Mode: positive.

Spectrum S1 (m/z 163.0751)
79.0543 = 5 C6H7+ loss of C4H4O2, 91.0541 = 3 C7H7+ loss of C3H4O2, 93.0697 = 1 C7H9+ loss of C3H2O2, 95.0490 = 1 C6H7O+ loss of C4H4O, 97.0282 = 1 C5H5O2+ loss of C5H6, 105.0698 = 2 C8H9+ loss of C2H2O2, 107.0489 = 1 C7H7O+ loss of C3H4O, 107.0854 = 10 C8H11+ loss of C2O2, 109.0646 = 1 C7H9O+ loss of C3H2O, 115.0540 = 2 C9H7+ loss of CH4O2, 117.0697 = 5 C9H9+ loss of CH2O2, 121.0646 = 14 C8H9O+ loss of C2H2O, 123.0439 = 1 C7H7O2+ loss of C3H4, 135.0802 = 13 C9H11O+ loss of CO, 145.0647 = 1 C10H9O+ loss of H2O, 163.0751 = 100 precursor
Assignment: The ion is C10H11O2+. RT = 136 s

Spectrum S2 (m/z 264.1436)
89.0596 = 50 C4H9O2+ loss of C7H13NO4, 113.0595 = 17 C6H9O2+ loss of C5H13NO4, 133.0858 = 52 C6H13O3+ loss of C5H9NO3, 141.0544 = 3, 159.0651 = 15 C7H11O4+ loss of C4H11NO2, 201.1120 = 3, 229.1069 = 5 C11H17O5+ loss of H2O + NH3, 247.1173 = 100 C11H19O6+ loss of NH3
Assignment: The ion is C11H22NO6+. RT = 127 s

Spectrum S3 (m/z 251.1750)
86.0963 = 100 C5H12N+ loss of C9H11NO2, 88.0755 = 14 C4H10NO+ from *[N+]([O-])(CC)CC, 120.0805 = 4 C8H10N+ from *Nc1c(C)cccc1C, 130.0860 = 24 C6H12NO2+ from *C(=O)C[N+]([O-])(CC)CC, 148.0754 = 5 C9H10NO+ from *C(=O)Nc1c(C)cccc1C, 164.1067 = 5 C10H14NO+ from *CC(=O)Nc1c(C)cccc1C, 251.1749 = 69 precursor
Assignment: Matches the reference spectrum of Lidocaine-N-Oxide. Formula C14H22N2O2, ion [M+H]+, structure CC[N+]([O-])(CC)CC(=O)Nc1c(C)cccc1C. Class: Organic acids and derivatives > Carboxylic acids and derivatives. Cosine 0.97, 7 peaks. RT = 133 s

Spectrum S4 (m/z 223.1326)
89.0596 = 2, 107.0490 = 13 C7H7O+ loss of C6H12O2, 135.0802 = 100 C9H11O+ loss of C4H8O2, 161.0959 = 2, 223.1326 = 15 precursor
Assignment: The ion is C13H19O3+. RT = 143 s

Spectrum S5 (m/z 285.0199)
92.0492 = 4 C6H6N+ from *c1ccc(N)cc1, 108.0442 = 35 C6H6NO+ loss of C4H4ClN3OS, 110.0598 = 3 C6H8NO+ loss of C4H2ClN3OS, 130.0164 = 3 C4H5ClN3+ from *Nc1ccc(Cl)nn1, 156.0110 = 100 C6H6NO2S+ from *S(=O)(=O)c1ccc(N)cc1, 253.1040 = 2, 285.0199 = 16 precursor
Assignment: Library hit: Sulfachloropyridazine; C10H9ClN4O2S; [M+H]+; c1cc(N)ccc1S(=O)(=O)Nc1ccc(Cl)nn1. (Benzene and substituted derivatives). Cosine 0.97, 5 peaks. RT = 136 s

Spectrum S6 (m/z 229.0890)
109.0646 = 2 C7H9O+ loss of C4H8O2S, 123.0802 = 3 C8H11O+ loss of C3H6O2S, 124.0517 = 5, 137.0959 = 1, 141.0907 = 4 C8H13O2+ loss of C3H4OS, 151.0751 = 52 C9H11O2+ loss of C2H6OS, 165.0909 = 2 C10H13O2+ loss of CH4OS, 166.0986 = 40 C10H14O2+•, 169.0855 = 2 C9H13O3+ loss of C2H4S, 170.0393 = 2, 172.0184 = 3, 183.1012 = 2 C10H15O3+ loss of CH2S, 187.0420 = 19 C8H11O3S+ loss of C3H6, 197.0628 = 3 C10H13O2S+ loss of CH4O, 212.0862 = 20 C11H16O2S+•, 214.0654 = 7 C10H14O3S+•, 229.0888 = 100 precursor
Assignment: Ion C11H17O3S+, likely [M+H]+ of C11H16O3S; structure open. RT = 143 s

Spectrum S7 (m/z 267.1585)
87.0439 = 3, 88.0391 = 3, 89.0597 = 82, 99.0440 = 3, 105.0700 = 6 C8H9+ loss of C7H14O4, 107.0492 = 14 C7H7O+ loss of C8H16O3, 109.0647 = 3, 113.0596 = 4 C6H9O2+ loss of C9H14O2, 121.0647 = 4 C8H9O+ loss of C7H14O3, 121.1011 = 3, 123.0802 = 3, 133.0649 = 12 C9H9O+ loss of C6H14O3, 133.0858 = 65, 135.0803 = 100 C9H11O+ loss of C6H12O3, 149.0958 = 3, 161.0593 = 3, 161.0961 = 30 C11H13O+ loss of C4H10O3, 165.0541 = 3, 179.1060 = 4, 189.1271 = 3, 191.1066 = 3, 205.1217 = 6 C13H17O2+ loss of C2H6O2, 207.0475 = 4, 209.1174 = 7 C12H17O3+ loss of C3H6O, 221.1162 = 3, 249.1112 = 3, 249.1483 = 5 C15H21O3+ loss of H2O, 267.1581 = 49 precursor
Assignment: The ion is C15H23O4+. RT = 154 s

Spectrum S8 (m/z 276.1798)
85.0648 = 100 C5H9O+ loss of C8H17NO4, 157.0857 = 32 C8H13O3+ loss of C5H13NO2, 175.0962 = 10 C8H15O4+ loss of C5H11NO, 259.1535 = 23 C13H23O5+ loss of NH3
Assignment: Ion C13H26NO5+, likely [M+NH4]+ of C13H22O5; structure open. RT = 166 s

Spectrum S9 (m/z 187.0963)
81.0699 = 10 C6H9+ loss of C3H6O4, 83.0492 = 13 C5H7O+ loss of C4H8O3, 83.0855 = 3, 85.0648 = 7 C5H9O+ loss of C4H6O3, 89.0232 = 5 C3H5O3+ loss of C6H10O, 95.0854 = 11 C7H11+ loss of C2H4O4, 97.0647 = 7 C6H9O+ loss of C3H6O3, 99.0803 = 35 C6H11O+ loss of C3H4O3, 101.0596 = 7 C5H9O2+ loss of C4H6O2, 103.0388 = 6 C4H7O3+ loss of C5H8O, 111.0439 = 28 C6H7O2+ loss of C3H8O2, 113.0595 = 6 C6H9O2+ loss of C3H6O2, 113.0959 = 9 C7H13O+ loss of C2H2O3, 115.0752 = 11 C6H11O2+ loss of C3H4O2, 123.0802 = 8 C8H11O+ loss of CH2O2 + H2O, 123.1166 = 11, 127.0751 = 42 C7H11O2+ loss of C2H4O2, 129.0544 = 18 C6H9O3+ loss of C3H6O, 141.0908 = 5 C8H13O2+ loss of CH2O2, 141.1271 = 6, 143.0700 = 4, 155.0701 = 100 C8H11O3+ loss of CH4O, 169.1220 = 29, 187.0969 = 74 precursor
Assignment: The ion is C9H15O4+. RT = 126 s

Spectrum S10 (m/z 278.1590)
89.0596 = 15 C4H9O2+ loss of C8H15NO4, 99.0802 = 13 C6H11O+ loss of C6H13NO5, 109.0646 = 2, 113.0594 = 3, 127.0751 = 67 C7H11O2+ loss of C5H13NO4, 155.0699 = 3, 171.1013 = 2, 173.0806 = 30 C8H13O4+ loss of C4H11NO2, 199.0961 = 100 C10H15O4+ loss of C2H9NO2, 217.1068 = 11 C10H17O5+ loss of C2H7NO, 233.1379 = 2, 243.1221 = 5 C12H19O5+ loss of H2O + NH3, 261.1326 = 95 C12H21O6+ loss of NH3
Assignment: The ion is C12H24NO6+. RT = 139 s

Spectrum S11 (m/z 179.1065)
95.0490 = 2, 107.0489 = 19 C7H7O+ loss of C4H8O, 135.0801 = 100 C9H11O+ loss of C2H4O, 179.1062 = 29 precursor
Assignment: The ion is C11H15O2+. RT = 127 s.
Structure candidates for C11H14O2 [M+H]+, most likely first: 3-(4-hydroxyphenyl)-3-methylbutanal, CC(C)(CC=O)c1ccc(O)cc1 (21%) | 2,4,4-trimethyl-1,3-benzodioxine, CC1Oc2ccccc2C(C)(C)O1 (3%) | not listed (76%)

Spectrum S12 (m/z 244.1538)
89.0596 = 34 C4H9O2+ loss of C8H13NO2, 91.0540 = 3, 93.0697 = 15 C7H9+ loss of C5H13NO4, 95.0490 = 4 C6H7O+ loss of C6H15NO3, 121.0646 = 100 C8H9O+ loss of C4H13NO3, 133.0857 = 16 C6H13O3+ loss of C6H9NO, 139.0751 = 9 C8H11O2+ loss of C4H11NO2, 147.0802 = 4 C10H11O+ loss of C2H11NO3, 165.0908 = 51 C10H13O2+ loss of C2H9NO2, 183.1013 = 2, 209.1168 = 3, 227.1275 = 37 C12H19O4+ loss of NH3
Assignment: The ion is C12H22NO4+. Class: Phenol ethers. RT = 167 s

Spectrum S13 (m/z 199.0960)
87.0440 = 10 C4H7O2+ loss of C6H8O2, 99.0803 = 40 C6H11O+ loss of C4H4O3, 109.0647 = 3, 115.0388 = 7 C5H7O3+ loss of C5H8O, 127.0752 = 100 C7H11O2+ loss of C3H4O2, 129.0543 = 2, 199.0962 = 63 precursor
Assignment: The ion is C10H15O4+. RT = 151 s

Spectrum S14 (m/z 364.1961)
83.0492 = 6 C5H7O+, 89.0596 = 35 C4H9O2+, 95.0854 = 6 C7H11+, 109.0646 = 7 C7H9O+, 113.0595 = 6 C6H9O2+, 123.0439 = 12 C7H7O2+, 123.0802 = 29 C8H11O+, 133.0858 = 29 C6H13O3+, 141.0909 = 13 C8H13O2+, 151.0764 = 13, 151.0963 = 48 C6H15O4+, 167.0701 = 99 C9H11O3+ loss of C7H19NO5, 169.0857 = 23 C9H13O3+ loss of C7H17NO5, 179.0699 = 7 C10H11O3+ loss of C6H19NO5, 195.1013 = 36 C11H15O3+ loss of C5H15NO5, 197.0807 = 16 C10H13O4+ loss of C6H17NO4, 213.0752 = 5, 213.1112 = 7 C11H17O4+ loss of C5H13NO4, 223.0967 = 6, 241.1067 = 54, 273.1328 = 89 C13H21O6+ loss of C3H9NO2, 283.1534 = 21 C15H23O5+ loss of CH7NO3, 301.1288 = 7 C14H21O7+ loss of C2H9NO, 301.1635 = 100 C15H25O6+ loss of CH5NO2, 329.1216 = 5, 329.1588 = 21 C16H25O7+ loss of H2O + NH3, 347.1696 = 15 C16H27O8+ loss of NH3, 364.1964 = 42 precursor
Assignment: Ion C16H30NO8+, likely [M+NH4]+ of C16H26O8; structure open. RT = 132 s

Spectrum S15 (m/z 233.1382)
99.0803 = 51 C6H11O+ loss of C5H10O4, 113.0595 = 2, 127.0752 = 100 C7H11O2+ loss of C4H10O3, 171.1014 = 16 C9H15O3+ loss of C2H6O2
Assignment: Ion C11H21O5+, likely [M+H]+ of C11H20O5; structure open. RT = 129 s.
Structure candidates for C11H20O5 [M+H]+, most likely first: 2-(2-hydroxyethoxy)ethyl 6-oxoheptanoate, CC(=O)CCCCC(=O)OCCOCCO (45%) | not listed (55%)

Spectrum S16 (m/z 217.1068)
81.0699 = 7 C6H9+ loss of C4H8O5, 99.0803 = 33 C6H11O+ loss of C4H6O4, 109.0647 = 10 C7H9O+ loss of C3H8O4, 113.0595 = 29 C6H9O2+ loss of C4H8O3, 115.0388 = 2, 127.0751 = 100 C7H11O2+ loss of C3H6O3, 143.1177 = 22, 153.0908 = 2, 155.0701 = 8 C8H11O3+ loss of C2H6O2, 155.1063 = 3, 171.1013 = 3, 173.0806 = 5 C8H13O4+ loss of C2H4O, 185.1282 = 24, 189.0655 = 4, 199.0961 = 5 C10H15O4+ loss of H2O
Assignment: The ion is C10H17O5+. RT = 125 s

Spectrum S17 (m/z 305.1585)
81.0698 = 3, 87.0440 = 5 C4H7O2+, 89.0596 = 35 C4H9O2+, 93.0697 = 3, 99.0802 = 7 C6H11O+, 102.0911 = 5, 107.0852 = 3, 109.0645 = 4, 109.1011 = 3, 111.0440 = 3, 111.0804 = 16 C7H11O+ loss of C7H14O6, 113.0596 = 13 C6H9O2+ loss of C8H16O5, 123.1165 = 2, 125.0962 = 4, 127.0751 = 27 C7H11O2+ loss of C7H14O5, 133.0857 = 25 C6H13O3+ loss of C8H12O4, 153.0907 = 12 C9H13O2+ loss of C5H12O5, 155.0700 = 14 C8H11O3+ loss of C6H14O4, 171.1010 = 3, 173.0807 = 4, 181.0856 = 24, 199.0962 = 100 C10H15O4+ loss of C4H10O3, 217.1066 = 4, 242.1102 = 3, 243.1222 = 2, 261.1330 = 7 C12H21O6+ loss of C2H4O, 287.1472 = 3, 305.1548 = 9
Assignment: Ion C14H25O7+, likely [M+H]+ of C14H24O7; structure open. RT = 133 s

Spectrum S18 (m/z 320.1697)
87.0440 = 5 C4H7O2+, 89.0596 = 65 C4H9O2+, 111.0439 = 8 C6H7O2+, 125.0596 = 3, 133.0857 = 100 C6H13O3+ loss of C8H13NO4, 169.0858 = 2, 197.0805 = 22, 285.1326 = 3, 303.1430 = 41 C14H23O7+ loss of NH3
Assignment: Ion C14H26NO7+, likely [M+NH4]+ of C14H22O7; structure open. RT = 140 s

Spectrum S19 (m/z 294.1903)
87.0440 = 30 C4H7O2+, 89.0596 = 75 C4H9O2+, 99.0803 = 7 C6H11O+ loss of C7H17NO5, 107.0701 = 3, 109.0646 = 2, 113.0595 = 34 C6H9O2+ loss of C7H19NO4, 115.0388 = 28 C5H7O3+ loss of C8H21NO3, 127.0752 = 26 C7H11O2+ loss of C6H17NO4, 129.0544 = 11 C6H9O3+ loss of C7H19NO3, 133.0858 = 100 C6H13O3+ loss of C7H15NO3, 143.1066 = 2, 151.0963 = 10 C6H15O4+ loss of C7H13NO2, 153.0909 = 8 C9H13O2+ loss of C4H15NO4, 171.1014 = 19, 175.0963 = 3, 203.0910 = 4, 221.1018 = 9 C9H17O6+ loss of C4H11N, 259.1537 = 7 C13H23O5+ loss of H2O + NH3, 277.1281 = 2
Assignment: Ion C13H28NO6+, likely [M+NH4]+ of C13H24O6; structure open. RT = 148 s

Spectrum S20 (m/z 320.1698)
83.0491 = 100 C5H7O+, 89.0596 = 6 C4H9O2+, 97.0646 = 2, 101.0596 = 13 C5H9O2+, 107.0701 = 6 C4H11O3+, 113.0595 = 18 C6H9O2+, 125.0595 = 7 C7H9O2+ loss of C7H17NO5, 129.0544 = 3, 133.0857 = 2, 169.0856 = 4 C9H13O3+ loss of C5H13NO4, 197.0805 = 3, 197.1168 = 3, 215.0913 = 7 C10H15O5+ loss of C4H11NO2, 241.1066 = 3, 257.1380 = 2, 275.1483 = 4, 285.1329 = 3, 303.1432 = 11 C14H23O7+ loss of NH3
Assignment: Ion C14H26NO7+, likely [M+NH4]+ of C14H22O7; structure open. RT = 164 s

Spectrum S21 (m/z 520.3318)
87.0441 = 9 C4H7O2+, 89.0597 = 100 C4H9O2+ from *CCOCCO, 107.0700 = 3, 131.0698 = 4 C6H11O3+, 133.0858 = 73 C6H13O3+ from *CCOCCOCCO, 177.1120 = 20 C8H17O4+ from *CCOCCOCCOCCO, 221.1382 = 3 C10H21O5+ from *CCOCCOCCOCCOCCO, 283.1739 = 3, 503.3059 = 14 C22H47O12+ loss of NH3
Assignment: Level 2: undecaethylene glycol | C22H46O12 | [M+NH4]+ | OCCOCCOCCOCCOCCOCCOCCOCCOCCOCCOCCO. Compound class: Organic oxygen compounds > Organooxygen compounds. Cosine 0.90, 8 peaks. RT = 133 s

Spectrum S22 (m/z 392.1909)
89.0595 = 17 C4H9O2+, 123.0801 = 4 C8H11O+, 133.0856 = 18 C6H13O3+, 141.0906 = 14 C8H13O2+, 169.0855 = 21 C9H13O3+, 179.0698 = 2, 213.1116 = 4, 241.1064 = 100 C12H17O5+ loss of C5H13NO4, 269.1010 = 4, 285.1323 = 4, 303.1425 = 3, 329.1586 = 11 C16H25O7+ loss of CH5NO2, 347.1695 = 33 C16H27O8+ loss of CH3NO, 357.1532 = 3, 375.1639 = 3
Assignment: Tentative composition C17H30NO9+. This ion alone may not settle the call. RT = 157 s

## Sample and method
Source: Homo sapiens
Mass spectrometer: Q Exactive
Preparation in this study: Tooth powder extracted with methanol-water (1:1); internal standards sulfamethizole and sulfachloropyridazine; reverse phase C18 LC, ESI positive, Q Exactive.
Sample: method: C18 reverse phase, ESI positive, Q Exactive; material: tooth powder; extract: methanol-water (1:1); clinical group: no disease reported
Study: phase2 1000 teeth
MassIVE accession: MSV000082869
